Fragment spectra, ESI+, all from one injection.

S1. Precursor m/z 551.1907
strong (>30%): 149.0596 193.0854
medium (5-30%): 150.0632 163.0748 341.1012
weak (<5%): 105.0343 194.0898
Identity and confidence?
C30H31O10+; most likely C30H30O10 as [M+H]+. No structure assigned. Class: Benzene and substituted derivatives. It comes off at 5.9 min.
Annotated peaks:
149.0596 C9H9O2+
163.0748 C10H11O2+
193.0854 C11H13O3+
341.1012 C19H17O6+
Ranked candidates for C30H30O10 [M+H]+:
O=C(OCCOCCOC(=O)c1ccccc1C(=O)OCCOCCOC(=O)c1ccccc1)c1ccccc1 (in silico): 0.22
other: 0.78

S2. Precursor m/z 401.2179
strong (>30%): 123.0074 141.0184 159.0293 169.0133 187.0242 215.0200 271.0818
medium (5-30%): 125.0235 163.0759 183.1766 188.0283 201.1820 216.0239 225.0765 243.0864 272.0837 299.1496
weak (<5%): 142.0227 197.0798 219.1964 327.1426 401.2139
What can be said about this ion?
C20H33O8+; most likely C20H32O8 as [M+H]+. No structure assigned. Class: Carboxylic acids and derivatives. It comes off at 6.2 min.
Annotated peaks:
125.0235 C6H5O3+
141.0184 C6H5O4+
159.0293 C6H7O5+
163.0759 C10H11O2+
169.0133 C7H5O5+
187.0242 C7H7O6+
197.0798 C10H13O4+
225.0765 C11H13O5+
243.0864 C11H15O6+
271.0818 C12H15O7+
299.1496 C15H23O6+
327.1426 C16H23O7+ (C4H10O lost)
401.2139 precursor

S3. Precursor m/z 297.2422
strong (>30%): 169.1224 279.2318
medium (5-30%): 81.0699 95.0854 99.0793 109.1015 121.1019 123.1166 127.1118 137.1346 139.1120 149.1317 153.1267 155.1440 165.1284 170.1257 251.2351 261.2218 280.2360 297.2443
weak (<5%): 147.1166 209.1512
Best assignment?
The ion is C18H33O3+. It comes off at 6.2 min.
Annotated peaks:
81.0699 C6H9+
95.0854 C7H11+
109.1015 C8H13+
121.1019 C9H13+
123.1166 C9H15+
127.1118 C8H15O+
139.1120 C9H15O+
147.1166 C11H15+
149.1317 C11H17+
153.1267 C10H17O+
169.1224 C10H17O2+
261.2218 C18H29O+ (2 H2O lost)
279.2318 C18H31O2+ (H2O lost)
297.2443 precursor

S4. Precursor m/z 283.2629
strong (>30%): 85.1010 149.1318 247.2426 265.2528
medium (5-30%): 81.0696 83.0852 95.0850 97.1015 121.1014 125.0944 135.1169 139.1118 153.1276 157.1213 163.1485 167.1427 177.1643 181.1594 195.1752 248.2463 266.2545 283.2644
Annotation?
The ion is C18H35O2+. Possibly formed in the source. It comes off at 6.4 min.
Annotated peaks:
81.0696 C6H9+
83.0852 C6H11+
85.1010 C6H13+
95.0850 C7H11+
97.1015 C7H13+
121.1014 C9H13+
135.1169 C10H15+
139.1118 C9H15O+
149.1318 C11H17+
153.1276 C10H17O+
157.1213 C9H17O2+
167.1427 C11H19O+
181.1594 C12H21O+
247.2426 C18H31+ (2 H2O lost)
265.2528 C18H33O+ (H2O lost)
283.2644 precursor

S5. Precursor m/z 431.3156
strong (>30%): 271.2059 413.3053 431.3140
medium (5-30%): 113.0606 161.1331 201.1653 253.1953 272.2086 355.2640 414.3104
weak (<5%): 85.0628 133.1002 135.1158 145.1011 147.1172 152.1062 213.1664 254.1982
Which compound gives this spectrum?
C27H43O4+; most likely C27H42O4 as [M+H]+. No structure assigned. Class: Steroids and steroid derivatives. It comes off at 6.4 min.
Annotated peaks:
113.0606 C6H9O2+
145.1011 C11H13+
147.1172 C11H15+
161.1331 C12H17+
253.1953 C19H25+
271.2059 C19H27O+
355.2640 C24H35O2+ (C3H8O2 lost)
413.3053 C27H41O3+ (H2O lost)

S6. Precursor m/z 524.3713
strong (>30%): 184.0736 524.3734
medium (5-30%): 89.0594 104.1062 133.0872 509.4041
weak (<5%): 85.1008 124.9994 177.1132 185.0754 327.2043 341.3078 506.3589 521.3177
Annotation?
[M+H]+ of LPC 18:0, C26H54NO7P (rule-based lipid annotation). It comes off at 6.4 min.
Annotated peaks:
85.1008 C6H13+
104.1062 C5H14NO+
124.9994 C2H6O4P+
184.0736 C5H15NO4P+
506.3589 C26H53NO6P+ (H2O lost)
524.3734 precursor

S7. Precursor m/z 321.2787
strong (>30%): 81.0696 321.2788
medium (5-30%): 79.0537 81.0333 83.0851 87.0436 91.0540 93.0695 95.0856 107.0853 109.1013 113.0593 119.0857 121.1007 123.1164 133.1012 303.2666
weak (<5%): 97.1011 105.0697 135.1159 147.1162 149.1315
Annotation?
The ion is C21H37O2+. It comes off at 6.7 min.
Annotated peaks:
79.0537 C6H7+
81.0333 C5H5O+
81.0696 C6H9+
83.0851 C6H11+
87.0436 C4H7O2+
91.0540 C7H7+
93.0695 C7H9+
95.0856 C7H11+
97.1011 C7H13+
105.0697 C8H9+
107.0853 C8H11+
109.1013 C8H13+
113.0593 C6H9O2+
119.0857 C9H11+
121.1007 C9H13+
123.1164 C9H15+
133.1012 C10H13+
135.1159 C10H15+
147.1162 C11H15+
149.1315 C11H17+
321.2788 precursor

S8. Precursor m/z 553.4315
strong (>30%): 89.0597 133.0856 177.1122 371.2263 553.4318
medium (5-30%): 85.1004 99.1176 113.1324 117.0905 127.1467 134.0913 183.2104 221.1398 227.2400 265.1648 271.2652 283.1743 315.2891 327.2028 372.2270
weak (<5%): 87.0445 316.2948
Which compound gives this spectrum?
C29H61O9+; most likely C29H60O9 as [M+H]+. No structure assigned. Class: Organooxygen compounds. It comes off at 6.8 min.
Annotated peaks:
85.1004 C6H13+
87.0445 C4H7O2+
89.0597 C4H9O2+
99.1176 C7H15+
113.1324 C8H17+
117.0905 C6H13O2+
133.0856 C6H13O3+
177.1122 C8H17O4+
183.2104 C13H27+
265.1648 C12H25O6+
283.1743 C12H27O7+
315.2891 C19H39O3+
371.2263 C16H35O9+
553.4318 precursor
Ranked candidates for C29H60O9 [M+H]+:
CCCCCCCCCCCCCOCCOCCOCCOCCOCCOCCOCCOCCO: 0.36
CC(C)CCCCCCCCCCOCCOCCOCCOCCOCCOCCOCCOCCO: 0.05
other: 0.59

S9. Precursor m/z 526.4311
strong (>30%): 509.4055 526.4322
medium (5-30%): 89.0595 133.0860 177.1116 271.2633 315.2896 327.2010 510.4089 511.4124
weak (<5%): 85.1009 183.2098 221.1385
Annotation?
C27H60NO8+; most likely C27H56O8 as [M+NH4]+. No structure assigned. Class: Organooxygen compounds. It comes off at 6.8 min.
Annotated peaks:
85.1009 C6H13+
183.2098 C13H27+
271.2633 C17H35O2+
327.2010 C14H31O8+
509.4055 C27H57O8+ (NH3 lost)
526.4322 precursor
Ranked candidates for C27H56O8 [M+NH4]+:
CCCCCCCCCCCCCOCCOCCOCCOCCOCCOCCOCCO: 0.23
CC(C)CCCCCCCCCCOCCOCCOCCOCCOCCOCCOCCO: 0.16
other: 0.61

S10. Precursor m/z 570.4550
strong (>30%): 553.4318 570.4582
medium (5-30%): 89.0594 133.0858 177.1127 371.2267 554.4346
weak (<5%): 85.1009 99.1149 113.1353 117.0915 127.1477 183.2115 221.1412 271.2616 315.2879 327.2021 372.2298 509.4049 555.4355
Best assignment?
C29H64NO9+; most likely C29H60O9 as [M+NH4]+. No structure assigned. Class: Organooxygen compounds. It comes off at 6.8 min.
Annotated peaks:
85.1009 C6H13+
89.0594 C4H9O2+
133.0858 C6H13O3+
177.1127 C8H17O4+
183.2115 C13H27+
371.2267 C16H35O9+
509.4049 C27H57O8+ (C2H7NO lost)
553.4318 C29H61O9+ (NH3 lost)
570.4582 precursor
Ranked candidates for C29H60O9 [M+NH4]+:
CCCCCCCCCCCCCOCCOCCOCCOCCOCCOCCOCCOCCO: 0.33
CC(C)CCCCCCCCCCOCCOCCOCCOCCOCCOCCOCCOCCO: 0.07
other: 0.60

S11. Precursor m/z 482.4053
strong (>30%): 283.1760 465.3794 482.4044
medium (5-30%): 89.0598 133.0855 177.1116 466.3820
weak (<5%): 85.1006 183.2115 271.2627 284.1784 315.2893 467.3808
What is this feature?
C25H56NO7+; most likely C25H52O7 as [M+NH4]+. No structure assigned. Class: Organooxygen compounds. It comes off at 6.8 min.
Annotated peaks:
85.1006 C6H13+
283.1760 C12H27O7+
465.3794 C25H53O7+ (NH3 lost)
482.4044 precursor
Ranked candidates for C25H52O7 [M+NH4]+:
CCCCCCCCCCCCCOCCOCCOCCOCCOCCOCCO: 0.33
CC(C)CCCCCCCCCCOCCOCCOCCOCCOCCOCCO: 0.15
other: 0.52

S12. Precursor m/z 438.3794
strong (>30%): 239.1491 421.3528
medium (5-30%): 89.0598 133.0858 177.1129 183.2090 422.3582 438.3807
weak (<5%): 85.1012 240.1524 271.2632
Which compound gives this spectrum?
C23H52NO6+; most likely C23H48O6 as [M+NH4]+. No structure assigned. Class: Organooxygen compounds. It comes off at 6.8 min.
Annotated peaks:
85.1012 C6H13+
239.1491 C10H23O6+
421.3528 C23H49O6+ (NH3 lost)
438.3807 precursor
Ranked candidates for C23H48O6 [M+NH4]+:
2-[2-[2-[2-(2-tridecoxyethoxy)ethoxy]ethoxy]ethoxy]ethanol, CCCCCCCCCCCCCOCCOCCOCCOCCOCCO: 0.37
CCCCCCCCCCC(C)COCCOCCOCCOCCOCCO (in silico): 0.03
other: 0.60

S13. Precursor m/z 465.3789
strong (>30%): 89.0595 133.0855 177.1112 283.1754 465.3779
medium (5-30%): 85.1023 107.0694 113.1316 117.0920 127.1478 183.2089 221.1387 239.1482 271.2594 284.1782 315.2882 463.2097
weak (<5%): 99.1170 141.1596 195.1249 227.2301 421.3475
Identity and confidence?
C25H53O7+; most likely C25H52O7 as [M+H]+. No structure assigned. It comes off at 6.8 min.
Annotated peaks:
107.0694 C4H11O3+
113.1316 C8H17+
127.1478 C9H19+
239.1482 C10H23O6+
283.1754 C12H27O7+
315.2882 C19H39O3+
465.3779 precursor
Ranked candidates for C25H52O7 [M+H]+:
CCCCCCCCCCCCCOCCOCCOCCOCCOCCOCCO: 0.34
CC(C)CCCCCCCCCCOCCOCCOCCOCCOCCOCCO: 0.13
other: 0.53

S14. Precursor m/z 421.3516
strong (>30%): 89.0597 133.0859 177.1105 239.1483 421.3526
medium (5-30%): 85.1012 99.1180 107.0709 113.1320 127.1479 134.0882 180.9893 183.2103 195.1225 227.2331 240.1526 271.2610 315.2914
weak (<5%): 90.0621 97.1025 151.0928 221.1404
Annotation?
C23H49O6+; most likely C23H48O6 as [M+H]+. No structure assigned. Class: Organooxygen compounds. It comes off at 6.8 min.
Annotated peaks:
85.1012 C6H13+
107.0709 C4H11O3+
113.1320 C8H17+
127.1479 C9H19+
183.2103 C13H27+
195.1225 C8H19O5+
239.1483 C10H23O6+
421.3526 precursor
Ranked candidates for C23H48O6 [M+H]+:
2-[2-[2-[2-(2-tridecoxyethoxy)ethoxy]ethoxy]ethoxy]ethanol, CCCCCCCCCCCCCOCCOCCOCCOCCOCCO: 0.46
CC(C)CC(C)CC(C)CC(C)COCCOCCOCCOCCOCCO: 0.04
CC(C)CC(C)CCCC(C)CCOCCOCCOCCOCCOCCO: 0.03
other: 0.47

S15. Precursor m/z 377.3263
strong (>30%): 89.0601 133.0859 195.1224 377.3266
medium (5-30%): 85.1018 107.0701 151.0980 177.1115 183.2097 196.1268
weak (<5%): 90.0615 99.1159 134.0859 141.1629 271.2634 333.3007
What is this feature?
The ion is C21H45O5+. Class: Organooxygen compounds. It comes off at 6.8 min.
Annotated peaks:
85.1018 C6H13+
99.1159 C7H15+
107.0701 C4H11O3+
141.1629 C10H21+
183.2097 C13H27+
195.1224 C8H19O5+
271.2634 C17H35O2+
377.3266 precursor

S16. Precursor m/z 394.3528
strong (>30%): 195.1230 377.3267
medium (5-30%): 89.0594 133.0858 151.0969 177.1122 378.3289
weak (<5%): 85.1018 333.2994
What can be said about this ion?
C21H48NO5+; most likely C21H44O5 as [M+NH4]+. No structure assigned. Class: Organooxygen compounds. It comes off at 6.8 min.
Annotated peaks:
151.0969 C6H15O4+
195.1230 C8H19O5+
333.2994 C19H41O4+ (C2H7NO lost)
377.3267 C21H45O5+ (NH3 lost)
Ranked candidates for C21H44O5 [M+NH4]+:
2-[2-[2-(2-tridecoxyethoxy)ethoxy]ethoxy]ethanol, CCCCCCCCCCCCCOCCOCCOCCOCCO: 0.26
2-[2-[2-[2-(11-methyldodecoxy)ethoxy]ethoxy]ethoxy]ethanol, CC(C)CCCCCCCCCCOCCOCCOCCOCCO: 0.03
other: 0.71

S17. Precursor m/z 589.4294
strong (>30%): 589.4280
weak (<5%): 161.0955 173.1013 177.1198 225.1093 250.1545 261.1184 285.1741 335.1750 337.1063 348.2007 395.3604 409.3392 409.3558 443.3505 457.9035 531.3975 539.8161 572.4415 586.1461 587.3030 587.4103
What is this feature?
Unknown. It comes off at 6.9 min.

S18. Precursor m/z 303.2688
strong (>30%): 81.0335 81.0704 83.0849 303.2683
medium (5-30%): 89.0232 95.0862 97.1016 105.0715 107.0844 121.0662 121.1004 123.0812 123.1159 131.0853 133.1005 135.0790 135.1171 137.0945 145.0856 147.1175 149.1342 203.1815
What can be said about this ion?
The ion is C21H35O+. It comes off at 7.3 min.
Annotated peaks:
81.0335 C5H5O+
81.0704 C6H9+
83.0849 C6H11+
95.0862 C7H11+
97.1016 C7H13+
121.1004 C9H13+
123.0812 C8H11O+
123.1159 C9H15+
131.0853 C10H11+
133.1005 C10H13+
135.1171 C10H15+
147.1175 C11H15+
303.2683 precursor
Ranked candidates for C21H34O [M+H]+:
2-[(8Z,11Z)-heptadeca-8,11-dienyl]furan, CCCCCC=CCC=CCCCCCCCc1ccco1: 0.11
other: 0.89

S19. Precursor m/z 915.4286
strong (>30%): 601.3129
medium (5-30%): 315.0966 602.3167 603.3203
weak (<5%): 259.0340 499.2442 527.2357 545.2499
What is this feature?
No confident match or formula. It comes off at 7.3 min.

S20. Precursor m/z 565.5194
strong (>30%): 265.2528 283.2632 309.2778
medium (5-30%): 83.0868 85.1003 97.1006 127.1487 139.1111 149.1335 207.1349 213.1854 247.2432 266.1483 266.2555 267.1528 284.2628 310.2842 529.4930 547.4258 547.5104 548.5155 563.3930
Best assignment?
The ion is C36H69O4+. Class: Fatty Acyls. It comes off at 7.6 min.
Annotated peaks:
85.1003 C6H13+
97.1006 C7H13+
127.1487 C9H19+
139.1111 C9H15O+
213.1854 C13H25O2+
265.2528 C18H33O+
283.2632 C18H35O2+
309.2778 C20H37O2+
547.5104 C36H67O3+ (H2O lost)

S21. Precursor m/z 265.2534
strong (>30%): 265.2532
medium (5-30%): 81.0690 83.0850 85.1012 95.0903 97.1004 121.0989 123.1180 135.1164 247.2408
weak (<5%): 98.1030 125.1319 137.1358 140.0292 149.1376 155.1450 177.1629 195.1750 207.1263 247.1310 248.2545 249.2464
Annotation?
The ion is C18H33O+. It comes off at 7.6 min.
Annotated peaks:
81.0690 C6H9+
83.0850 C6H11+
85.1012 C6H13+
97.1004 C7H13+
125.1319 C9H17+
135.1164 C10H15+
177.1629 C13H21+ (C5H12O lost)
195.1750 C13H23O+ (C5H10 lost)
247.2408 C18H31+ (H2O lost)
265.2532 precursor

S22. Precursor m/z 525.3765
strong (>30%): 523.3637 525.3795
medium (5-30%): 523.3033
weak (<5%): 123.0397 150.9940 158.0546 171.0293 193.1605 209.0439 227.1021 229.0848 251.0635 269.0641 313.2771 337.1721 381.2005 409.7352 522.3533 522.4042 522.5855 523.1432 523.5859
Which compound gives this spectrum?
Unassigned. It comes off at 7.7 min.

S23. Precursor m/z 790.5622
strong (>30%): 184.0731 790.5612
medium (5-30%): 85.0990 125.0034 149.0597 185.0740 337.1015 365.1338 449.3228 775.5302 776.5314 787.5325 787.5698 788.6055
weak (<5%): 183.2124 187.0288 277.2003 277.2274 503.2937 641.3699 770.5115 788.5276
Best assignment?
Unassigned. It comes off at 7.8 min.

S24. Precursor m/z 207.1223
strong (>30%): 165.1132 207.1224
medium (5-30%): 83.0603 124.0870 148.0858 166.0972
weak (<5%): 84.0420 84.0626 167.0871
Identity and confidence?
The ion is C10H15N4O+. It comes off at 8.7 min.
Annotated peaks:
83.0603 C4H7N2+
124.0870 C6H10N3+ (C4H5NO lost)
148.0858 C8H10N3+ (C2H5NO lost)
165.1132 C8H13N4+ (C2H2O lost)
166.0972 C8H12N3O+ (C2H3N lost)
207.1224 precursor

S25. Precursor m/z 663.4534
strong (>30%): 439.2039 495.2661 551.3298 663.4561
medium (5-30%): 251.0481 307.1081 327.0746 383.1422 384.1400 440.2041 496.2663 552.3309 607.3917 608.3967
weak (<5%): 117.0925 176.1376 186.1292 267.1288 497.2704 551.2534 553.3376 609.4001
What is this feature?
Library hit: Tris(2,4-di-tert-butylphenyl)phosphate; C42H63O4P; [M+H]+; CC(C)(C)c1ccc(OP(=O)(Oc2ccc(C(C)(C)C)cc2C(C)(C)C)Oc2ccc(C(C)(C)C)cc2C(C)(C)C)c(C(C)(C)C)c1. (Organic phosphoric acids and derivatives). It comes off at 10.3 min.
Annotated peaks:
439.2039 C26H32O4P+
495.2661 C30H40O4P+
551.3298 C34H48O4P+
607.3917 C38H56O4P+ (C4H8 lost)
608.3967 C38H57O4P+•
663.4561 precursor

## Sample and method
Species: Homo sapiens
Acquired on: maXis
Study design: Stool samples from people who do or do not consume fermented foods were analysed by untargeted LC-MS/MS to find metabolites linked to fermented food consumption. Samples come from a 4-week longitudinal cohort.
This injection: material: feces
Project: Danone fermentation study
Tags: fecal, fermentation, fermented foods
